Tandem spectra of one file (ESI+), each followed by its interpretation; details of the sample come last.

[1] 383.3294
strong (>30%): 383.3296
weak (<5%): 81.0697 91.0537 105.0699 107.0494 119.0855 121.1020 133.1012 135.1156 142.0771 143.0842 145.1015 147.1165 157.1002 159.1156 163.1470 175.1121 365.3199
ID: The ion is C27H43O+. RT 800 s. Collision energy 15.
Peak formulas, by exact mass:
  81.0697 C6H9+
  91.0537 C7H7+
  105.0699 C8H9+
  107.0494 C7H7O+
  119.0855 C9H11+
  121.1020 C9H13+
  133.1012 C10H13+
  135.1156 C10H15+
  143.0842 C11H11+
  145.1015 C11H13+
  147.1165 C11H15+
  157.1002 C12H13+
  159.1156 C12H15+
  163.1470 C12H19+
  175.1121 C12H15O+
  365.3199 C27H41+ (H2O lost)
  383.3296 precursor
Candidates, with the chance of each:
  CC(C)CCCC(C)C1CCC2C3=CC=C4CC(O)C=CC4(C)C3CCC21C as [M+H]+ (0.07)
  alfacalcidol, C=C1C(=CC=C2CCCC3(C)C2CCC3C(C)CCCC(C)C)CC(O)CC1O as [M+H-H2O]+ (0.06)
  none of these (0.87)

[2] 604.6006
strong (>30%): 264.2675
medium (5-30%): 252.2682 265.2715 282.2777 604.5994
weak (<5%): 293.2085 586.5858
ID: Cer 18:1;O2/22:0, C40H79NO3, [M+H-H2O]+; ceramide by its class-specific fragments. RT 801 s. Collision energy 15.
Peak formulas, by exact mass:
  252.2682 C17H34N+
  264.2675 C18H34N+
  282.2777 C18H36NO+
  604.5994 precursor

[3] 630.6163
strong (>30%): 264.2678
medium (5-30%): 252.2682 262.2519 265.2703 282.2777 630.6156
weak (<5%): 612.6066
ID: Cer 18:1;O2/24:1, C42H81NO3, [M+H-H2O]+; ceramide by its class-specific fragments. RT 801 s. Collision energy 15.
Peak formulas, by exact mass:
  252.2682 C17H34N+
  262.2519 C18H32N+
  264.2678 C18H34N+
  282.2777 C18H36NO+
  612.6066 C42H78NO+ (H2O lost)
  630.6156 precursor

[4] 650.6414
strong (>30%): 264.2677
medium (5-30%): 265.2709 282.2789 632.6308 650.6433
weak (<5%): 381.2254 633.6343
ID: [M+H]+ of Cer 18:1;O2/24:0, C42H83NO3 (rule-based lipid annotation). RT 801 s. Collision energy 15.
Peak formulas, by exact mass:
  264.2677 C18H34N+
  282.2789 C18H36NO+
  632.6308 C42H82NO2+ (H2O lost)
  650.6433 precursor

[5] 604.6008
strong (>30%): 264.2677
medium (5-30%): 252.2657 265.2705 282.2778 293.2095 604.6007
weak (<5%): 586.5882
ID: Level 3: Cer 18:1;O2/22:0 | C40H79NO3 | [M+H-H2O]+. RT 802 s. Collision energy 15.
Peak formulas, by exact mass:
  252.2657 C17H34N+
  264.2677 C18H34N+
  282.2778 C18H36NO+
  586.5882 C40H76NO+ (H2O lost)
  604.6007 precursor

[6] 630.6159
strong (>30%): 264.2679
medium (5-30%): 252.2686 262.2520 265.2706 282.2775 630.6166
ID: Head-group and chain ions give ceramide: Cer 18:1;O2/24:1, C42H81NO3, [M+H-H2O]+. RT 802 s. Collision energy 15.
Peak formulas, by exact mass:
  252.2686 C17H34N+
  262.2520 C18H32N+
  264.2679 C18H34N+
  282.2775 C18H36NO+
  630.6166 precursor

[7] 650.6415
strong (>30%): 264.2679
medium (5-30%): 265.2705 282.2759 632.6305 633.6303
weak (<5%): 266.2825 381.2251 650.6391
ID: Level 3: Cer 18:1;O2/24:0 | C42H83NO3 | [M+H]+. Double-bond positions are not determined. RT 802 s. Collision energy 15.
Peak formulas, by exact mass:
  264.2679 C18H34N+
  282.2759 C18H36NO+
  632.6305 C42H82NO2+ (H2O lost)
  650.6391 precursor

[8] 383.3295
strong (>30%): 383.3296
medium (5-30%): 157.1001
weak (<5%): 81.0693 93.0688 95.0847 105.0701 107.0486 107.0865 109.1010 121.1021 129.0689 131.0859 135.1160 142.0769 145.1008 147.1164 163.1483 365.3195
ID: The ion is C27H43O+. RT 803 s. Collision energy 15.
Peak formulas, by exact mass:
  81.0693 C6H9+
  93.0688 C7H9+
  95.0847 C7H11+
  105.0701 C8H9+
  107.0486 C7H7O+
  107.0865 C8H11+
  109.1010 C8H13+
  121.1021 C9H13+
  129.0689 C10H9+
  131.0859 C10H11+
  135.1160 C10H15+
  145.1008 C11H13+
  147.1164 C11H15+
  157.1001 C12H13+
  163.1483 C12H19+
  365.3195 C27H41+ (H2O lost)
  383.3296 precursor

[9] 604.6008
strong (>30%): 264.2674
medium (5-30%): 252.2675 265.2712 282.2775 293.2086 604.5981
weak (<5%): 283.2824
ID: Cer 18:1;O2/22:0, C40H79NO3, [M+H-H2O]+; ceramide by its class-specific fragments. RT 803 s. Collision energy 15.
Peak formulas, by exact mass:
  252.2675 C17H34N+
  264.2674 C18H34N+
  282.2775 C18H36NO+
  604.5981 precursor

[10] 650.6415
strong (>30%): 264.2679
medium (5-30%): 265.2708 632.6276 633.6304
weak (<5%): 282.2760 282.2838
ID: Fragments are those of a ceramide. Mass fits Cer 18:1;O2/24:0, C42H83NO3, as [M+H]+. RT 803 s. Collision energy 15.
Peak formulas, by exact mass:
  264.2679 C18H34N+
  632.6276 C42H82NO2+ (H2O lost)

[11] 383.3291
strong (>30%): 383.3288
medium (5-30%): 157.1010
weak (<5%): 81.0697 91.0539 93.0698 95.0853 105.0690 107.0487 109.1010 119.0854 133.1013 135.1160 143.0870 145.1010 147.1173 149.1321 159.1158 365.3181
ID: The ion is C27H43O+. RT 804 s. Collision energy 15.
Peak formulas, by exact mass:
  81.0697 C6H9+
  91.0539 C7H7+
  93.0698 C7H9+
  95.0853 C7H11+
  105.0690 C8H9+
  107.0487 C7H7O+
  109.1010 C8H13+
  119.0854 C9H11+
  133.1013 C10H13+
  135.1160 C10H15+
  145.1010 C11H13+
  147.1173 C11H15+
  149.1321 C11H17+
  157.1010 C12H13+
  159.1158 C12H15+
  365.3181 C27H41+ (H2O lost)
  383.3288 precursor
Candidates, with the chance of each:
  alfacalcidol, C=C1C(=CC=C2CCCC3(C)C2CCC3C(C)CCCC(C)C)CC(O)CC1O as [M+H-H2O]+ (0.35)
  CC(C)CCCC(C)C1CCC2C3CC=C4CC(O)CC(O)(O)C4(C)C3CCC12C as [M+H-2H2O]+ (0.10)
  CC(C)CCCC(C)C1CCC2C3=CC=C4CC(O)C=CC4(C)C3CCC21C as [M+H]+ (0.09)
  3,5-cholestadien-7-one, CC(C)CCCC(C)C1CCC2C3C(=O)C=C4C=CCCC4(C)C3CCC12C as [M+H]+ (0.08)
  C=C1CC(O)C(O)CC1=CC=C1CCCC2(C)C1CCC2C(C)CCCC(C)C as [M+H-H2O]+ (0.05)
  none of these (0.33)

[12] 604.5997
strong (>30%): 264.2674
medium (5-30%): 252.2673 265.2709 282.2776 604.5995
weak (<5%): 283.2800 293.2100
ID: Cer 18:1;O2/22:0, C40H79NO3, [M+H-H2O]+; ceramide by its class-specific fragments. RT 804 s. Collision energy 15.
Peak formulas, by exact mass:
  252.2673 C17H34N+
  264.2674 C18H34N+
  282.2776 C18H36NO+
  604.5995 precursor

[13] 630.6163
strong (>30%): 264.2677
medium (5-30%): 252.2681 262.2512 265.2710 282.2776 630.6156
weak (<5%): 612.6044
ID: ceramide; Cer 18:1;O2/24:1; C42H81NO3; [M+H-H2O]+. RT 804 s. Collision energy 15.
Peak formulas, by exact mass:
  252.2681 C17H34N+
  262.2512 C18H32N+
  264.2677 C18H34N+
  282.2776 C18H36NO+
  612.6044 C42H78NO+ (H2O lost)
  630.6156 precursor

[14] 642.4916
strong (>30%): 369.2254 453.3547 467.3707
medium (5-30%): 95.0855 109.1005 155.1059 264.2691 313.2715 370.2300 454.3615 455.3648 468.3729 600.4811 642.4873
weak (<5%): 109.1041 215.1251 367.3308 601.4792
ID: Unknown. RT 804 s. Collision energy 15.

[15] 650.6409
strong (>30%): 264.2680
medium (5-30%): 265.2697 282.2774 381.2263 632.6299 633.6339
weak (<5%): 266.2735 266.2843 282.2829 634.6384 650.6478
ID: [M+H]+ of Cer 18:1;O2/24:0, C42H83NO3 (rule-based lipid annotation). RT 805 s. Collision energy 15.
Peak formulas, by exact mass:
  264.2680 C18H34N+
  282.2774 C18H36NO+
  632.6299 C42H82NO2+ (H2O lost)
  650.6478 precursor

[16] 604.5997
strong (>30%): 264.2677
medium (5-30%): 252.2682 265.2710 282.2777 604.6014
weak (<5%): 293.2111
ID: Cer 18:1;O2/22:0, C40H79NO3, [M+H-H2O]+; ceramide by its class-specific fragments. RT 805 s. Collision energy 15.
Peak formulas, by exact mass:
  252.2682 C17H34N+
  264.2677 C18H34N+
  282.2777 C18H36NO+
  604.6014 precursor

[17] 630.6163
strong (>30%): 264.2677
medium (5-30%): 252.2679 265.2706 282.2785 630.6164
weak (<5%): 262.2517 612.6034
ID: [M+H-H2O]+ of Cer 18:1;O2/24:1, C42H81NO3 (rule-based lipid annotation). RT 805 s. Collision energy 15.
Peak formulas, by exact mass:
  252.2679 C17H34N+
  262.2517 C18H32N+
  264.2677 C18H34N+
  282.2785 C18H36NO+
  612.6034 C42H78NO+ (H2O lost)
  630.6164 precursor

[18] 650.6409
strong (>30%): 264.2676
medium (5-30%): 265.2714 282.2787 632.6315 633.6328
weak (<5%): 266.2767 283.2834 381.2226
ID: Head-group and chain ions give ceramide: Cer 18:1;O2/24:0, C42H83NO3, [M+H]+. Double-bond positions are not determined. RT 805 s. Collision energy 15.
Peak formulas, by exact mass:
  264.2676 C18H34N+
  282.2787 C18H36NO+
  632.6315 C42H82NO2+ (H2O lost)

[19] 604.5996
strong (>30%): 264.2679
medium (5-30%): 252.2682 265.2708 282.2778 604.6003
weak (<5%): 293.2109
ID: [M+H-H2O]+ of Cer 18:1;O2/22:0, C40H79NO3 (rule-based lipid annotation). RT 806 s. Collision energy 15.
Peak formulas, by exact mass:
  252.2682 C17H34N+
  264.2679 C18H34N+
  282.2778 C18H36NO+
  604.6003 precursor

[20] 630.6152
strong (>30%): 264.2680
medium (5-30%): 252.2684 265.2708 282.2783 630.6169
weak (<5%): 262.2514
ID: Level 3: Cer 18:1;O2/24:1 | C42H81NO3 | [M+H-H2O]+. RT 806 s. Collision energy 15.
Peak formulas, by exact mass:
  252.2684 C17H34N+
  262.2514 C18H32N+
  264.2680 C18H34N+
  282.2783 C18H36NO+
  630.6169 precursor

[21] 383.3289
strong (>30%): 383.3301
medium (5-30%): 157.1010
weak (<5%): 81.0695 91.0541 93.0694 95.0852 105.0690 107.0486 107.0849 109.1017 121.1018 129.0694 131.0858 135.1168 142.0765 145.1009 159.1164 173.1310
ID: The ion is C27H43O+. Likely class: Steroids and steroid derivatives. RT 807 s. Collision energy 15.
Peak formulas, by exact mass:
  81.0695 C6H9+
  91.0541 C7H7+
  93.0694 C7H9+
  95.0852 C7H11+
  105.0690 C8H9+
  107.0486 C7H7O+
  107.0849 C8H11+
  109.1017 C8H13+
  121.1018 C9H13+
  129.0694 C10H9+
  131.0858 C10H11+
  135.1168 C10H15+
  145.1009 C11H13+
  157.1010 C12H13+
  159.1164 C12H15+
  173.1310 C13H17+
  383.3301 precursor
Candidates, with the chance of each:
  CC(C)CCCC(C)C1CCC2C3C=CC4=CC(O)C=CC4(C)C3CCC12C as [M+H]+ (0.10)
  3,5-cholestadien-7-one, CC(C)CCCC(C)C1CCC2C3C(=O)C=C4C=CCCC4(C)C3CCC12C as [M+H]+ (0.08)
  alfacalcidol, C=C1C(=CC=C2CCCC3(C)C2CCC3C(C)CCCC(C)C)CC(O)CC1O as [M+H-H2O]+ (0.04)
  CC(C)CCCC(C)C1CCC2C3CC=C4CC(O)CC(OO)C4(C)C3CCC12C as [M+H-2H2O]+ (0.04)
  none of these (0.74)

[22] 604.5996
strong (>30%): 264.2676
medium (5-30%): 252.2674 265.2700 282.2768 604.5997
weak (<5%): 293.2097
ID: [M+H-H2O]+ of Cer 18:1;O2/22:0, C40H79NO3 (rule-based lipid annotation). Double-bond positions are not determined. RT 807 s. Collision energy 15.
Peak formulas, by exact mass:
  252.2674 C17H34N+
  264.2676 C18H34N+
  282.2768 C18H36NO+
  604.5997 precursor

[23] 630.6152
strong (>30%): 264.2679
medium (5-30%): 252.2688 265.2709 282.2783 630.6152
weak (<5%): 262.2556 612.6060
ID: ceramide; Cer 18:1;O2/24:1; C42H81NO3; [M+H-H2O]+. RT 807 s. Collision energy 15.
Peak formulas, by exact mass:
  252.2688 C17H34N+
  264.2679 C18H34N+
  282.2783 C18H36NO+
  630.6152 precursor

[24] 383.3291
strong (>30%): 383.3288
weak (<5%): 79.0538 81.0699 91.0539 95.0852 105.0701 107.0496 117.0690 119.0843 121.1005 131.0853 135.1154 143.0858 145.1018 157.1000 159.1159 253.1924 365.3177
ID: The ion is C27H43O+. RT 808 s. Collision energy 15.
Peak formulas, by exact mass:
  79.0538 C6H7+
  81.0699 C6H9+
  91.0539 C7H7+
  95.0852 C7H11+
  105.0701 C8H9+
  107.0496 C7H7O+
  117.0690 C9H9+
  119.0843 C9H11+
  121.1005 C9H13+
  131.0853 C10H11+
  135.1154 C10H15+
  143.0858 C11H11+
  145.1018 C11H13+
  157.1000 C12H13+
  159.1159 C12H15+
  253.1924 C19H25+
  365.3177 C27H41+ (H2O lost)
  383.3288 precursor

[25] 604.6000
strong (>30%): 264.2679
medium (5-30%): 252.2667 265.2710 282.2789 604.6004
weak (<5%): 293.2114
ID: Level 3: Cer 18:1;O2/22:0 | C40H79NO3 | [M+H-H2O]+. RT 808 s. Collision energy 15.
Peak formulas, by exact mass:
  252.2667 C17H34N+
  264.2679 C18H34N+
  282.2789 C18H36NO+
  604.6004 precursor

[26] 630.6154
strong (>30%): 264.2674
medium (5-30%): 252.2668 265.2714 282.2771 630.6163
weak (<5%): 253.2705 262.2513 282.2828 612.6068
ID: Cer 18:1;O2/24:1, C42H81NO3, [M+H-H2O]+; ceramide by its class-specific fragments. RT 808 s. Collision energy 15.
Peak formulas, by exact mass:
  252.2668 C17H34N+
  264.2674 C18H34N+
  282.2771 C18H36NO+
  612.6068 C42H78NO+ (H2O lost)
  630.6163 precursor

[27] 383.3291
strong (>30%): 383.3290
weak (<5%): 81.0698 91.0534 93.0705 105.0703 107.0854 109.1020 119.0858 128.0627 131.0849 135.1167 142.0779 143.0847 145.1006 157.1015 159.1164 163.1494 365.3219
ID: The ion is C27H43O+. RT 809 s. Collision energy 15.
Peak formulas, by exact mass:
  81.0698 C6H9+
  91.0534 C7H7+
  93.0705 C7H9+
  105.0703 C8H9+
  107.0854 C8H11+
  109.1020 C8H13+
  119.0858 C9H11+
  131.0849 C10H11+
  135.1167 C10H15+
  143.0847 C11H11+
  145.1006 C11H13+
  157.1015 C12H13+
  159.1164 C12H15+
  163.1494 C12H19+
  365.3219 C27H41+ (H2O lost)
  383.3290 precursor
Candidates, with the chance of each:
  alfacalcidol, C=C1C(=CC=C2CCCC3(C)C2CCC3C(C)CCCC(C)C)CC(O)CC1O as [M+H-H2O]+ (0.13)
  CC(C)CCCC(C)C1CCC2C3=CC=C4CC(=O)CCC4(C)C3CCC21C as [M+H]+ (0.08)
  3,5-cholestadien-7-one, CC(C)CCCC(C)C1CCC2C3C(=O)C=C4C=CCCC4(C)C3CCC12C as [M+H]+ (0.04)
  none of these (0.75)

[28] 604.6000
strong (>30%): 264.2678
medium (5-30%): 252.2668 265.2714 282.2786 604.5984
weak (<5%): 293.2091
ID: Head-group and chain ions give ceramide: Cer 18:1;O2/22:0, C40H79NO3, [M+H-H2O]+. RT 809 s. Collision energy 15.
Peak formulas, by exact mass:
  252.2668 C17H34N+
  264.2678 C18H34N+
  282.2786 C18H36NO+
  604.5984 precursor

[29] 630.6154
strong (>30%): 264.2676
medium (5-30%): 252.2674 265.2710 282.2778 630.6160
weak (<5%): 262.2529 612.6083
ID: ceramide; Cer 18:1;O2/24:1; C42H81NO3; [M+H-H2O]+. RT 811 s. Collision energy 15.
Peak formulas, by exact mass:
  252.2674 C17H34N+
  264.2676 C18H34N+
  282.2778 C18H36NO+
  630.6160 precursor

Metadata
MS platform: Waters SYNAPT G2-S
